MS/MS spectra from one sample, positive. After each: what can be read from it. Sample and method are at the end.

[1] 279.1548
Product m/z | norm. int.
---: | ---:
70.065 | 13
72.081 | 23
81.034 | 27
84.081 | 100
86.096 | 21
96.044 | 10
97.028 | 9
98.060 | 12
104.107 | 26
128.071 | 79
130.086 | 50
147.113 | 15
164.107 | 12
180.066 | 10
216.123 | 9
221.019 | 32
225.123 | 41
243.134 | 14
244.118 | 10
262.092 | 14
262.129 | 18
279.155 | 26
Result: C11H23N2O6+; most likely C11H22N2O6 as [M+H]+. No structure assigned. Likely class: Carboxylic acids and derivatives. Observed at 0.3 min.
Chance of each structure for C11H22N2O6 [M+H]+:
- NC(CCCCNCC(=O)C(O)C(O)CO)C(=O)O 40%
- NC(CCCCNCC1(O)OCC(O)C1O)C(=O)O 23%
- not listed 37%

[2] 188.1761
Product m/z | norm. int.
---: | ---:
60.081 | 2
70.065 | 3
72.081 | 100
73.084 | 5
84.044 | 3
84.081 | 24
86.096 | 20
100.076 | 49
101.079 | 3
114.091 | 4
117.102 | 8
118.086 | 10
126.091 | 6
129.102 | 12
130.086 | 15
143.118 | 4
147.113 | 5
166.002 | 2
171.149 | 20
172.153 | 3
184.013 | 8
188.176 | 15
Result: Fragments: 100.076 C5H10NO+, 72.081 C4H10N+. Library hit: N1-Acetylspermidine; C9H21N3O; [M+H]+; CC(=O)NCCCNCCCCN. Compound class: Organic acids and derivatives / Carboximidic acids and derivatives. Observed at 0.3 min.

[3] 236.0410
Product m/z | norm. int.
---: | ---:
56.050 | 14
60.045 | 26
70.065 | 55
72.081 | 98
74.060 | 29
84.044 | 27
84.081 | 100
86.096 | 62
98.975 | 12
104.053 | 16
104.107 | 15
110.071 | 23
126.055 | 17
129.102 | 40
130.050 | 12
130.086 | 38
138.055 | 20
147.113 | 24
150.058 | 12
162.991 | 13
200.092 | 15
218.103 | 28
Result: The ion is C6H12KN3NaO3+. Another ion of the same compound would help confirm this. Observed at 0.4 min.

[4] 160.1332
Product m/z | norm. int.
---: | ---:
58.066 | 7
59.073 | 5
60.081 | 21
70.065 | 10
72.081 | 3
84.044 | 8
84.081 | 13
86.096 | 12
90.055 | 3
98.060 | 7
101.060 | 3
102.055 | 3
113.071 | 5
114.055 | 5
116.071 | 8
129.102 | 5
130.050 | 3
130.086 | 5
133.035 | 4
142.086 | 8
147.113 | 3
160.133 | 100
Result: Main product ions: 116.071 C5H10NO2+, 86.096 C5H12N+, 84.081 C5H10N+, 84.044 C4H6NO+, 70.065 C4H8N+, 60.081 C3H10N+. The ion is C8H18NO2+. Observed at 0.4 min.

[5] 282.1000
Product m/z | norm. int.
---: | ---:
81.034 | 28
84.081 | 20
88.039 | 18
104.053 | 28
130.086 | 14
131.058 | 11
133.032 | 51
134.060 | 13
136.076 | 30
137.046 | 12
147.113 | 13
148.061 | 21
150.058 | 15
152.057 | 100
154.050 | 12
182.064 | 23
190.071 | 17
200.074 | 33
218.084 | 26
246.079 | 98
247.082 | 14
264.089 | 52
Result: Fragments: 246.079 C10H16NO4S+, 152.057 C4H10NO5+. C10H20NO6S+; most likely C10H19NO6S as [M+H]+. No structure assigned. Observed at 0.4 min.
Chance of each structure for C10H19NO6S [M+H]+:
- CSCCC(NC(=O)C(O)CC(O)CO)C(=O)O (in silico) 8%
- CSCCC(NCC(=O)C(O)C(O)CO)C(=O)O 5%
- not listed 87%

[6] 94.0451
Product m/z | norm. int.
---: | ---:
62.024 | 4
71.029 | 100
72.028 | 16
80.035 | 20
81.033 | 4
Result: Unassigned. Observed at 0.5 min.

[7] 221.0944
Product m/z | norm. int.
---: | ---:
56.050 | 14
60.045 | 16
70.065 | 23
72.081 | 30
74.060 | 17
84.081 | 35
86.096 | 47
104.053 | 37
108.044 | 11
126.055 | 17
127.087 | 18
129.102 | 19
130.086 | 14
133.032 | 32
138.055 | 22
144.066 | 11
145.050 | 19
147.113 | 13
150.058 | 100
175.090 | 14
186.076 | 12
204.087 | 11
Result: Assigned ions: 150.058 C5H12NO2S+, 104.053 C4H10NS+, 86.096 C5H12N+. C8H17N2O3S+; most likely C8H16N2O3S as [M+H]+. No structure assigned. Likely class: Carboxylic acids and derivatives. Observed at 0.5 min.
Chance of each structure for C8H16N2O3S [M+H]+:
- Alanyl-methionine, CSCCC(NC(=O)C(C)N)C(=O)O 30%
- not listed 70%

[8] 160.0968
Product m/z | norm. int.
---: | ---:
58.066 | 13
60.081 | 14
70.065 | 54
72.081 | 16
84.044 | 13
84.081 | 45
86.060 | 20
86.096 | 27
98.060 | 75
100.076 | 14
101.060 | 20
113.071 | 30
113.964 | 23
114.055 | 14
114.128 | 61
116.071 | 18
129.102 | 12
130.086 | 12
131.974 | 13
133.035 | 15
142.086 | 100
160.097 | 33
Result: Fragment formulas: 142.086 C7H12NO2+, 98.060 C5H8NO+, 84.081 C5H10N+, 70.065 C4H8N+. C7H14NO3+; most likely C7H13NO3 as [M+H]+. No structure assigned. Observed at 0.5 min.

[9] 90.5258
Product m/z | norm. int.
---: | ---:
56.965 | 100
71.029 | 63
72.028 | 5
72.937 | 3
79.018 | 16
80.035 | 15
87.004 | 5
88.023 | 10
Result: No confident match or formula. Observed at 0.5 min.

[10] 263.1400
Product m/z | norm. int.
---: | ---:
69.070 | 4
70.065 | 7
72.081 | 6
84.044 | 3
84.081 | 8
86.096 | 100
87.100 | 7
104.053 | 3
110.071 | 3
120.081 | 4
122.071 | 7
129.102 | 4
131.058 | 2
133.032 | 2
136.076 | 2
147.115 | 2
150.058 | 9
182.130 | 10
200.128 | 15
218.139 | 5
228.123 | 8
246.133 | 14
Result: Marker ions: 86.096 leucine/isoleucine immonium. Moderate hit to H-Ile-Met-OH, N(C(=O)C(N)C(C)CC)C(CCSC)C(=O)O; C11H22N2O3S as [M+H]+. The formula is firmer than the structure. Ambiguous: Leu-met (CSCCC(NC(=O)C(N)CC(C)C)C(=O)O) fits too. Compound class: Organic acids and derivatives / Carboxylic acids and derivatives. Observed at 0.9 min.

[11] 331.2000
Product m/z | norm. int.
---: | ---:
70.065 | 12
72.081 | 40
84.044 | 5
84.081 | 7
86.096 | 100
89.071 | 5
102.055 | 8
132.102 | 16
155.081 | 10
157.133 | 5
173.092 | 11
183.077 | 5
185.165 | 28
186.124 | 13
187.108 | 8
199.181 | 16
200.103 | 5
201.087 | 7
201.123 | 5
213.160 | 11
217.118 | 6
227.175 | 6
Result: Main product ions: 185.165 C10H21N2O+, 86.096 C5H12N+, 72.081 C4H10N+. C14H27N4O5+; most likely C14H26N4O5 as [M+H]+. No structure assigned. Observed at 0.9 min.
Chance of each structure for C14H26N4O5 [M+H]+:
- Gln-Ala-Ile, CCC(C)C(NC(=O)C(C)NC(=O)C(N)CCC(N)=O)C(=O)O 6%
- Gln-Ala-Leu, CC(C)CC(NC(=O)C(C)NC(=O)C(N)CCC(N)=O)C(=O)O 5%
- not listed 89%

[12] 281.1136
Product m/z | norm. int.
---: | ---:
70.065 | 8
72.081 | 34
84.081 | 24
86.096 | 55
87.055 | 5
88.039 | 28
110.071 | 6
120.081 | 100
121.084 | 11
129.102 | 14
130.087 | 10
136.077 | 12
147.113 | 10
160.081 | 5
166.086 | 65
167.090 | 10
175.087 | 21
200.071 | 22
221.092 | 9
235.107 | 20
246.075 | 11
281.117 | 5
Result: Marker ions: 120.081 phenylalanine immonium. Level 3: C13H16N2O5 | [M+H]+ | Asp-Phe or isomer | NC(CC(=O)O)C(=O)NC(Cc1ccccc1)C(=O)O. (Carboxylic acids and derivatives). Observed at 1.2 min.

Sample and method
Organism or sample type: Mus musculus
Acquired on: Q Exactive
Genotype: Ldlr knockout
Method: RPLC positive mode Q Exactive
Material: feces
Treatment: air (control)
Health: healthy
Medium: high-fat diet
Time: age 10 weeks
Study: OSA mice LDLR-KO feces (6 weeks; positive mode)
